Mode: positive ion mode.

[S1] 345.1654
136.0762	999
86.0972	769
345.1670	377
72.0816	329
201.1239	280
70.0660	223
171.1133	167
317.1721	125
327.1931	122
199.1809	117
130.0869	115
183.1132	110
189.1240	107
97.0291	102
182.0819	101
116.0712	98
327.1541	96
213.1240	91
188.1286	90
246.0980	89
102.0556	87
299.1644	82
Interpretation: Tentative composition C15H25N2O7+. Estimated probability 0.82. RT = 403 s.
Peaks: 345.1670: C15H25N2O7+ (precursor) | 317.1721: C14H25N2O6+ (loss of CO) | 246.0980: C10H16NO6+ (loss of C5H9NO) | 213.1240: C10H17N2O3+ | 201.1239: C9H17N2O3+ | 199.1809: C11H23N2O+ | 189.1240: C8H17N2O3+ | 188.1286: C9H18NO3+ | 183.1132: C9H15N2O2+ | 182.0819: C9H12NO3+ | 171.1133: C8H15N2O2+ | 136.0762: C8H10NO+ | 130.0869: C6H12NO2+ | 116.0712: C5H10NO2+ | 102.0556: C4H8NO2+ | 97.0291: C5H5O2+ | 86.0972: C5H12N+ | 72.0816: C4H10N+ | 70.0660: C4H8N+

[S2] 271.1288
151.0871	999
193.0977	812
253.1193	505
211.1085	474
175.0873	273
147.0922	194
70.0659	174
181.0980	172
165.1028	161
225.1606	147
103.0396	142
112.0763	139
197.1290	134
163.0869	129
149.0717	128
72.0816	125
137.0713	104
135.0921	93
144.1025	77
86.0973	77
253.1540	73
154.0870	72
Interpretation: Ion C12H19N2O5+, likely [M+H]+ of C12H18N2O5; structure open. Estimated probability 0.85. RT = 403 s.
Peaks: 253.1193: C12H17N2O4+ (loss of H2O) | 211.1085: C10H15N2O3+ (loss of C2H4O2) | 197.1290: C10H17N2O2+ (loss of C2H2O3) | 193.0977: C10H13N2O2+ (loss of C2H6O3) | 181.0980: C9H13N2O2+ (loss of C3H6O3) | 175.0873: C10H11N2O+ (loss of C2H8O4) | 165.1028: C9H13N2O+ | 163.0869: C9H11N2O+ | 154.0870: C8H12NO2+ | 151.0871: C8H11N2O+ | 149.0717: C8H9N2O+ | 147.0922: C9H11N2+ | 144.1025: C7H14NO2+ | 137.0713: C7H9N2O+ | 135.0921: C8H11N2+ | 112.0763: C6H10NO+ | 103.0396: C4H7O3+ | 86.0973: C5H12N+ | 72.0816: C4H10N+ | 70.0659: C4H8N+

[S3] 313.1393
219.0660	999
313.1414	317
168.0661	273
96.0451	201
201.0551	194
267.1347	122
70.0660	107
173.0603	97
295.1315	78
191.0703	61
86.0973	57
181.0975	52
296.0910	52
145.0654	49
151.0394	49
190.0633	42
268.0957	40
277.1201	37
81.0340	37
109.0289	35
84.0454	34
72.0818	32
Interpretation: Tentative composition C14H21N2O6+. This ion alone may not settle the call. Estimated probability 0.65. RT = 403 s.
Peaks: 313.1414: C14H21N2O6+ (precursor) | 267.1347: C13H19N2O4+ (loss of CH2O2) | 219.0660: C12H11O4+ (loss of C2H10N2O2) | 201.0551: C12H9O3+ | 191.0703: C11H11O3+ | 181.0975: C9H13N2O2+ | 173.0603: C11H9O2+ | 168.0661: C8H10NO3+ | 151.0394: C8H7O3+ | 145.0654: C10H9O+ | 96.0451: C5H6NO+ | 86.0973: C5H12N+ | 70.0660: C4H8N+

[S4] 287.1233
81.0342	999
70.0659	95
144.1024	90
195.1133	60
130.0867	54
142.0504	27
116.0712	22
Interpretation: The ion is C12H19N2O6+. Estimated probability 0.97. RT = 404 s.
Peaks: 195.1133: C10H15N2O2+ (loss of C2H4O4) | 144.1024: C7H14NO2+ | 130.0867: C6H12NO2+ | 81.0342: C5H5O+ | 70.0659: C4H8N+

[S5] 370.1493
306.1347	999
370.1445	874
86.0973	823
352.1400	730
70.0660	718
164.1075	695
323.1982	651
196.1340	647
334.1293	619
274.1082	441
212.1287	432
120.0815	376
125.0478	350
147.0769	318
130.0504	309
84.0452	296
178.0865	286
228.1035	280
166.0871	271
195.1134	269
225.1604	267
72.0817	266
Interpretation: Unassigned. RT = 407 s

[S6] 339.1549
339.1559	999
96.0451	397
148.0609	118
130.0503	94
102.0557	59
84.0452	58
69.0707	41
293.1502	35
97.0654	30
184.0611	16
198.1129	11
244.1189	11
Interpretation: The ion is C16H23N2O6+. Likely class: Carboxylic acids and derivatives. Estimated probability 1.00. RT = 407 s.
Peaks: 339.1559: C16H23N2O6+ (precursor) | 293.1502: C15H21N2O4+ (loss of CH2O2) | 184.0611: C8H10NO4+ | 148.0609: C5H10NO4+ | 130.0503: C5H8NO3+ | 102.0557: C4H8NO2+ | 97.0654: C6H9O+ | 96.0451: C5H6NO+ | 84.0452: C4H6NO+ | 69.0707: C5H9+

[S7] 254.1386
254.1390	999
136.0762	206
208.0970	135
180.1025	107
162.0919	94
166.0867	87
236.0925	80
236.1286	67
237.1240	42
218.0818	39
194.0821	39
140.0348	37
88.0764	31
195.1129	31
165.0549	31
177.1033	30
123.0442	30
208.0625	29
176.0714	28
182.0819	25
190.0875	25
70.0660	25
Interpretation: The ion is C13H20NO4+. Estimated probability 0.98. RT = 407 s.
Peaks: 254.1390: C13H20NO4+ (precursor) | 236.1286: C13H18NO3+ (loss of H2O) | 208.0970: C11H14NO3+ (loss of C2H6O) | 194.0821: C10H12NO3+ (loss of C3H8O) | 190.0875: C11H12NO2+ (loss of C2H8O2) | 182.0819: C9H12NO3+ (loss of C4H8O) | 180.1025: C10H14NO2+ (loss of C3H6O2) | 176.0714: C10H10NO2+ (loss of C3H10O2) | 166.0867: C9H12NO2+ (loss of C4H8O2) | 165.0549: C9H9O3+ (loss of C4H11NO) | 162.0919: C10H12NO+ (loss of C3H8O3) | 140.0348: C6H6NO3+ | 136.0762: C8H10NO+ | 123.0442: C7H7O2+ | 88.0764: C4H10NO+ | 70.0660: C4H8N+

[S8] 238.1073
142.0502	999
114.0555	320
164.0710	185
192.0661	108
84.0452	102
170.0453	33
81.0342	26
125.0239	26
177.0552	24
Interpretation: The ion is C12H16NO4+. Estimated probability 0.96. RT = 408 s.
Peaks: 192.0661: C10H10NO3+ (loss of C2H6O) | 164.0710: C9H10NO2+ (loss of C3H6O2) | 142.0502: C6H8NO3+ (loss of C6H8O) | 114.0555: C5H8NO2+ | 84.0452: C4H6NO+

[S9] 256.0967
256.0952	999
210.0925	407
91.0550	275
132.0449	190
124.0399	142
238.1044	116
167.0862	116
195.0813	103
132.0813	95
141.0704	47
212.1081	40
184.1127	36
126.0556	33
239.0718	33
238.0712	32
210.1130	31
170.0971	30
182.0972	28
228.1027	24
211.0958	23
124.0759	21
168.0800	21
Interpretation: Unassigned. RT = 408 s

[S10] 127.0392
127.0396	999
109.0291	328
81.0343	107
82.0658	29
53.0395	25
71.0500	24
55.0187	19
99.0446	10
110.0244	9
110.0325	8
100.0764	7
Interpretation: The ion is C6H7O3+. Estimated probability 1.00. RT = 410 s.
Peaks: 127.0396: C6H7O3+ (precursor) | 109.0291: C6H5O2+ (loss of H2O) | 81.0343: C5H5O+ (loss of CH2O2) | 71.0500: C4H7O+ (loss of C2O2) | 55.0187: C3H3O+ (loss of C3H4O2) | 53.0395: C4H5+ (loss of C2H2O3)

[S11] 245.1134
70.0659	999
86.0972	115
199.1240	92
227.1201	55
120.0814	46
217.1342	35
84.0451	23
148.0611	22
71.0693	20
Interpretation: The ion is C10H17N2O5+. Likely class: Carboxylic acids and derivatives. May be an in-source fragment. Estimated probability 1.00. RT = 410 s.
Peaks: 120.0814: C8H10N+ | 86.0972: C5H12N+ | 70.0659: C4H8N+

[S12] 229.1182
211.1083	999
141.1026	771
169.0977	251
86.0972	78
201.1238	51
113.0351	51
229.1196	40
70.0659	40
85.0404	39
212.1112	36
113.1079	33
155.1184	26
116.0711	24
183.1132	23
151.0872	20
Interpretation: The ion is C10H17N2O4+. Likely class: Carboxylic acids and derivatives. Estimated probability 1.00. RT = 411 s.
Peaks: 229.1196: C10H17N2O4+ (precursor) | 211.1083: C10H15N2O3+ (loss of H2O) | 201.1238: C9H17N2O3+ (loss of CO) | 169.0977: C8H13N2O2+ (loss of C2H4O2) | 141.1026: C7H13N2O+ (loss of C3H4O3) | 113.0351: C4H5N2O2+ | 86.0972: C5H12N+ | 70.0659: C4H8N+

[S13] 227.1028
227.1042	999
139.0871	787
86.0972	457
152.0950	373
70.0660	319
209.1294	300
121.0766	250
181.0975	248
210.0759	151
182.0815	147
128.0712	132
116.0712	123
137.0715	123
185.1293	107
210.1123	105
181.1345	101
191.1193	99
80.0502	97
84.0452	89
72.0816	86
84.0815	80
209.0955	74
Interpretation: The ion is C10H15N2O4+. Likely class: Carboxylic acids and derivatives. May be an in-source fragment. Estimated probability 1.00. RT = 411 s.
Peaks: 227.1042: C10H15N2O4+ (precursor) | 182.0815: C9H12NO3+ (loss of CH3NO) | 181.0975: C9H13N2O2+ (loss of CH2O2) | 152.0950: C8H12N2O+• | 139.0871: C7H11N2O+ (loss of C3H4O3) | 137.0715: C7H9N2O+ (loss of C3H6O3) | 128.0712: C6H10NO2+ (loss of C4H5NO2) | 121.0766: C7H9N2+ | 116.0712: C5H10NO2+ | 86.0972: C5H12N+ | 84.0815: C5H10N+ | 84.0452: C4H6NO+ | 80.0502: C5H6N+ | 72.0816: C4H10N+ | 70.0660: C4H8N+

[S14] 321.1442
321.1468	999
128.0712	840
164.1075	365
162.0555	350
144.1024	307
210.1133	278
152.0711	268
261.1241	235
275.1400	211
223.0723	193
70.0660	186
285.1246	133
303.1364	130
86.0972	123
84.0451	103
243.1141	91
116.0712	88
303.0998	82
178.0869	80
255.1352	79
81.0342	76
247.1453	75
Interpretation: The ion is C16H21N2O5+. Estimated probability 1.00. RT = 412 s.
Peaks: 321.1468: C16H21N2O5+ (precursor) | 303.1364: C16H19N2O4+ (loss of H2O) | 285.1246: C16H17N2O3+ (loss of 2 H2O) | 275.1400: C15H19N2O3+ (loss of CH2O2) | 261.1241: C14H17N2O3+ (loss of C2H4O2) | 255.1352: C12H19N2O4+ (loss of C4H2O) | 247.1453: C14H19N2O2+ (loss of C2H2O3) | 243.1141: C14H15N2O2+ (loss of C2H6O3) | 223.0723: C10H11N2O4+ (loss of C6H10O) | 210.1133: C11H16NO3+ | 178.0869: C10H12NO2+ | 164.1075: C10H14NO+ | 162.0555: C9H8NO2+ | 152.0711: C8H10NO2+ | 144.1024: C7H14NO2+ | 128.0712: C6H10NO2+ | 116.0712: C5H10NO2+ | 86.0972: C5H12N+ | 84.0451: C4H6NO+ | 81.0342: C5H5O+ | 70.0660: C4H8N+

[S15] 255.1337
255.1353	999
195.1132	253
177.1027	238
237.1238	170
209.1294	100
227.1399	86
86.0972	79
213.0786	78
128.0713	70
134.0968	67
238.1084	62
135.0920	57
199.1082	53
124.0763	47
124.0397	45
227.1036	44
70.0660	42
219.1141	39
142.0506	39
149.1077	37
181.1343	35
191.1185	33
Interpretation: The ion is C12H19N2O4+. Estimated probability 0.96. RT = 412 s.
Peaks: 255.1353: C12H19N2O4+ (precursor) | 238.1084: C12H16NO4+ (loss of NH3) | 237.1238: C12H17N2O3+ (loss of H2O) | 227.1399: C11H19N2O3+ (loss of CO) | 227.1036: C10H15N2O4+ (loss of C2H4) | 219.1141: C12H15N2O2+ (loss of 2 H2O) | 209.1294: C11H17N2O2+ (loss of CH2O2) | 199.1082: C9H15N2O3+ (loss of C3H4O) | 195.1132: C10H15N2O2+ (loss of C2H4O2) | 191.1185: C11H15N2O+ (loss of CH2O2 + H2O) | 181.1343: C10H17N2O+ (loss of C2H2O3) | 177.1027: C10H13N2O+ (loss of C2H6O3) | 149.1077: C9H13N2+ | 142.0506: C6H8NO3+ | 135.0920: C8H11N2+ | 134.0968: C9H12N+ | 128.0713: C6H10NO2+ | 124.0763: C7H10NO+ | 124.0397: C6H6NO2+ | 86.0972: C5H12N+ | 70.0660: C4H8N+

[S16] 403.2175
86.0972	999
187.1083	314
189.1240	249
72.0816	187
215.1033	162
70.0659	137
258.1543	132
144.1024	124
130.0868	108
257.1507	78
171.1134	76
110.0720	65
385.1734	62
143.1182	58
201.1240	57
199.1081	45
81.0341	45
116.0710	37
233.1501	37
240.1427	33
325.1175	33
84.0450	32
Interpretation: Ion C17H31N4O7+, likely [M+H]+ of C17H30N4O7; structure open. Likely class: Polypeptides. Estimated probability 0.94. RT = 412 s.
Peaks: 257.1507: C12H21N2O4+ | 215.1033: C9H15N2O4+ | 201.1240: C9H17N2O3+ | 199.1081: C9H15N2O3+ | 189.1240: C8H17N2O3+ | 187.1083: C8H15N2O3+ | 171.1134: C8H15N2O2+ | 144.1024: C7H14NO2+ | 143.1182: C7H15N2O+ | 130.0868: C6H12NO2+ | 110.0720: C5H8N3+ | 86.0972: C5H12N+ | 81.0341: C5H5O+ | 72.0816: C4H10N+ | 70.0659: C4H8N+

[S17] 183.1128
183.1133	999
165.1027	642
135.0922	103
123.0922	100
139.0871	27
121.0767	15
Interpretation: The ion is C9H15N2O2+. May be an in-source fragment. Estimated probability 0.99. RT = 413 s.
Peaks: 183.1133: C9H15N2O2+ (precursor) | 165.1027: C9H13N2O+ (loss of H2O) | 139.0871: C7H11N2O+ (loss of C2H4O) | 135.0922: C8H11N2+ (loss of CH4O2) | 123.0922: C7H11N2+ (loss of C2H4O2)

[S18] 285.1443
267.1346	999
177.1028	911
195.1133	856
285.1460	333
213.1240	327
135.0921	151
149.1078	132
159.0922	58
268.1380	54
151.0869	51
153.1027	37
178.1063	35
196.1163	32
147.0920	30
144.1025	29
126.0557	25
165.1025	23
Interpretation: Ion C13H21N2O5+, likely [M+H]+ of C13H20N2O5; structure open. Estimated probability 0.98. RT = 413 s.
Peaks: 285.1460: C13H21N2O5+ (precursor) | 267.1346: C13H19N2O4+ (loss of H2O) | 213.1240: C10H17N2O3+ (loss of C3H4O2) | 195.1133: C10H15N2O2+ (loss of C3H6O3) | 177.1028: C10H13N2O+ | 159.0922: C10H11N2+ | 151.0869: C8H11N2O+ | 149.1078: C9H13N2+ | 135.0921: C8H11N2+

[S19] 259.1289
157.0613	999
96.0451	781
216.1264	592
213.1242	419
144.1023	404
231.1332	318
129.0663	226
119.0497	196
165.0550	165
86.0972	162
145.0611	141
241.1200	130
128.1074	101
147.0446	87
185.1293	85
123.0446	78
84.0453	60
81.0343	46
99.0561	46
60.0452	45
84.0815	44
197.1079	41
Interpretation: Ion C11H19N2O5+, likely [M+H]+ of C11H18N2O5; structure open. Likely class: Carboxylic acids and derivatives. Estimated probability 0.94. RT = 414 s.
Peaks: 241.1200: C11H17N2O4+ (loss of H2O) | 213.1242: C10H17N2O3+ (loss of CH2O2) | 185.1293: C9H17N2O2+ (loss of C2H2O3) | 165.0550: C9H9O3+ (loss of C2H10N2O2) | 157.0613: C6H9N2O3+ | 147.0446: C9H7O2+ | 145.0611: C5H9N2O3+ | 144.1023: C7H14NO2+ | 129.0663: C5H9N2O2+ | 128.1074: C7H14NO+ | 123.0446: C7H7O2+ | 119.0497: C8H7O+ | 99.0561: C4H7N2O+ | 96.0451: C5H6NO+ | 86.0972: C5H12N+ | 84.0815: C5H10N+ | 84.0453: C4H6NO+ | 81.0343: C5H5O+ | 60.0452: C2H6NO+

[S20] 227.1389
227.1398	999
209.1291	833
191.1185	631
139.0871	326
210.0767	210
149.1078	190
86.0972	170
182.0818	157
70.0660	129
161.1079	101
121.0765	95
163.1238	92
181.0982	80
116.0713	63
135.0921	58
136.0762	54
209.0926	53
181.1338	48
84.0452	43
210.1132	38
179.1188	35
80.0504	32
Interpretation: The ion is C11H19N2O3+. Estimated probability 1.00. RT = 414 s.
Peaks: 227.1398: C11H19N2O3+ (precursor) | 210.1132: C11H16NO3+ (loss of NH3) | 209.1291: C11H17N2O2+ (loss of H2O) | 191.1185: C11H15N2O+ (loss of 2 H2O) | 182.0818: C9H12NO3+ (loss of C2H7N) | 181.1338: C10H17N2O+ (loss of CH2O2) | 181.0982: C9H13N2O2+ (loss of C2H6O) | 179.1188: C10H15N2O+ (loss of CH4O2) | 163.1238: C10H15N2+ (loss of CH2O2 + H2O) | 161.1079: C10H13N2+ (loss of CH6O3) | 149.1078: C9H13N2+ (loss of C2H6O3) | 139.0871: C7H11N2O+ (loss of C4H8O2) | 136.0762: C8H10NO+ (loss of C3H9NO2) | 135.0921: C8H11N2+ (loss of C3H8O3) | 121.0765: C7H9N2+ | 116.0713: C5H10NO2+ | 86.0972: C5H12N+ | 84.0452: C4H6NO+ | 70.0660: C4H8N+

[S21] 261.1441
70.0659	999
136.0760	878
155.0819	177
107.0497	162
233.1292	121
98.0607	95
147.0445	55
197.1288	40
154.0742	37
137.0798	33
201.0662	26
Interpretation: The ion is C11H21N2O5+. Likely class: Carboxylic acids and derivatives. Estimated probability 0.99. RT = 415 s.
Peaks: 197.1288: C10H17N2O2+ (loss of CH2O2 + H2O) | 155.0819: C7H11N2O2+ | 147.0445: C9H7O2+ | 136.0760: C8H10NO+ | 107.0497: C7H7O+ | 98.0607: C5H8NO+ | 70.0659: C4H8N+

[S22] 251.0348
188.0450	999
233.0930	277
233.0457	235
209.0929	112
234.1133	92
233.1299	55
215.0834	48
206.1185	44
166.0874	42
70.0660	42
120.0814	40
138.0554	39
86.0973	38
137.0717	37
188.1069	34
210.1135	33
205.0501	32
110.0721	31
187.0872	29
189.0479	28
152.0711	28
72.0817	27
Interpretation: Unassigned. RT = 415 s

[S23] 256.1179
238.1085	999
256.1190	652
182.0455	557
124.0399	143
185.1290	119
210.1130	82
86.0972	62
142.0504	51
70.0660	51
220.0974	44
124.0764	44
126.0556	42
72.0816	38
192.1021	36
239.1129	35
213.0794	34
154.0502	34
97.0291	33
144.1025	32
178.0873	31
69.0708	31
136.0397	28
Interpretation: Ion C12H18NO5+, likely [M+H]+ of C12H17NO5; structure open. Estimated probability 0.93. RT = 416 s.
Peaks: 256.1190: C12H18NO5+ (precursor) | 238.1085: C12H16NO4+ (loss of H2O) | 220.0974: C12H14NO3+ (loss of 2 H2O) | 210.1130: C11H16NO3+ (loss of CH2O2) | 182.0455: C8H8NO4+ (loss of C4H10O) | 142.0504: C6H8NO3+ | 126.0556: C6H8NO2+ | 124.0764: C7H10NO+ | 124.0399: C6H6NO2+ | 86.0972: C5H12N+ | 70.0660: C4H8N+
Candidates for C12H17NO5 [M+H]+, with the chance of each: Rubrobramide, CC(C)CC12NC(=O)C3(O)C(=O)CC(C)(OC13)O2 11% | CCC(C)C(NC(=O)c1ccc(CO)o1)C(=O)O (in silico) 5% | CC1=CC(=O)C2(O1)C(=O)NC(O)(CC(C)C)C2O 4% | other 80%

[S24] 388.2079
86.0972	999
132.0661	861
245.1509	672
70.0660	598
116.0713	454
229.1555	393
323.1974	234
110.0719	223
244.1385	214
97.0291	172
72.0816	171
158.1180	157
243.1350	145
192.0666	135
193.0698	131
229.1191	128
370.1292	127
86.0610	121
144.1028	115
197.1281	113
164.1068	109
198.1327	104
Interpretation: Ion C17H30N3O7+, likely [M+H]+ of C17H29N3O7; structure open. Estimated probability 0.95. RT = 416 s.
Peaks: 245.1509: C11H21N2O4+ | 243.1350: C11H19N2O4+ | 229.1555: C11H21N2O3+ | 229.1191: C10H17N2O4+ | 192.0666: C10H10NO3+ | 164.1068: C10H14NO+ | 158.1180: C8H16NO2+ | 144.1028: C7H14NO2+ | 132.0661: C5H10NO3+ | 116.0713: C5H10NO2+ | 110.0719: C5H8N3+ | 97.0291: C5H5O2+ | 86.0972: C5H12N+ | 86.0610: C4H8NO+ | 72.0816: C4H10N+ | 70.0660: C4H8N+

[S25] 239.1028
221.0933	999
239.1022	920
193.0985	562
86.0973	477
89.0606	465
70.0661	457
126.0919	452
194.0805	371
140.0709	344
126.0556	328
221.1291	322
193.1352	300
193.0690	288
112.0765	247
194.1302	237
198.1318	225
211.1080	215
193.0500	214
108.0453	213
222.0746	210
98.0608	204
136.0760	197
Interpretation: The ion is C11H15N2O4+. Estimated probability 0.98. RT = 417 s.
Peaks: 239.1022: C11H15N2O4+ (precursor) | 221.0933: C11H13N2O3+ (loss of H2O) | 211.1080: C10H15N2O3+ (loss of CO) | 193.0985: C10H13N2O2+ (loss of CH2O2) | 193.0500: C10H9O4+ (loss of CH6N2) | 140.0709: C7H10NO2+ (loss of C4H5NO2) | 136.0760: C8H10NO+ | 126.0919: C7H12NO+ | 126.0556: C6H8NO2+ | 112.0765: C6H10NO+ | 108.0453: C6H6NO+ | 98.0608: C5H8NO+ | 89.0606: C4H9O2+ | 86.0973: C5H12N+ | 70.0661: C4H8N+

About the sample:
Source given for the study: cereal vinegar sediment (food)
Instrument: Q Exactive HF-X
Preparation in this study: 100 mg sediment extracted with 80% methanol containing 2-chlorophenylalanine, bead grinding, ultrasonication, centrifugation, 0.22 um filtration. Vanquish UHPLC, HSS T3 column, Q Exactive HF-X, positive mode, DDA HCD.
Method: positive mode, HSS T3, Q Exactive HF-X
Extract: 80% methanol
Material: cereal vinegar sediment
Data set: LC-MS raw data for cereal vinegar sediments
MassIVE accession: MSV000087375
